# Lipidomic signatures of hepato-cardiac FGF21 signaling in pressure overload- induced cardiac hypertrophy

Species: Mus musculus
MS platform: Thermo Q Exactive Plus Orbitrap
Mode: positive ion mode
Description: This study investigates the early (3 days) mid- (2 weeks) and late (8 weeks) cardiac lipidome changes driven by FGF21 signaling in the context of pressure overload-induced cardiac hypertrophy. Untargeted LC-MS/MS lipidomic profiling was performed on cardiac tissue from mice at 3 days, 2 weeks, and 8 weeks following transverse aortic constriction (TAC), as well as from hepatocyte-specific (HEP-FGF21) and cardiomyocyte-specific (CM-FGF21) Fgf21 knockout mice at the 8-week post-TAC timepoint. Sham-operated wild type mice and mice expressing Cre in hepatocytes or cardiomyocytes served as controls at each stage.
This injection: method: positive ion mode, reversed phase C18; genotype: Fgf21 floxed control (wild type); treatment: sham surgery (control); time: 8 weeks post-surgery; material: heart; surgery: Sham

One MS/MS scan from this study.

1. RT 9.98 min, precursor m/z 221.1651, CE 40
main peaks: 162.115 [C10H14N2+•],163.123 [C10H15N2+ (C3H6O lost)],179.118 [C10H15N2O+ (C3H6 lost)],221.166 [precursor]
other peaks: 56.051 [C3H6N+],58.066 [C3H8N+],70.066 [C4H8N+],84.082 [C5H10N+],94.066 [C6H8N+],95.061 [C5H7N2+],108.081 [C7H10N+],109.077 [C6H9N2+],110.097 [C7H12N+],120.081 [C8H10N+],121.089 [C8H11N+•],122.097,134.097,135.092,136.112 [C9H14N+ (C4H7NO lost)],137.107 [C8H13N2+ (C5H8O lost)],138.092 [C8H12NO+ (C5H9N lost)],147.091,148.087,148.100 [C9H12N2+•],149.108 [C9H13N2+ (C4H8O lost)],150.116 [C9H14N2+•],152.107 [C9H14NO+ (C4H7N lost)],161.106,162.093 [C10H12NO+ (C3H9N lost)],163.087 [C9H11N2O+ (C4H10 lost)],164.095 [C9H12N2O+•],164.107 [C10H14NO+ (C3H7N lost)],164.119,178.123 [C11H16NO+ (C2H5N lost)],192.138 [C12H18NO+ (CH3N lost)],204.138

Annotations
1 (221.1651): Composition C13H21N2O+; not identified further. This ion alone may not settle the call.
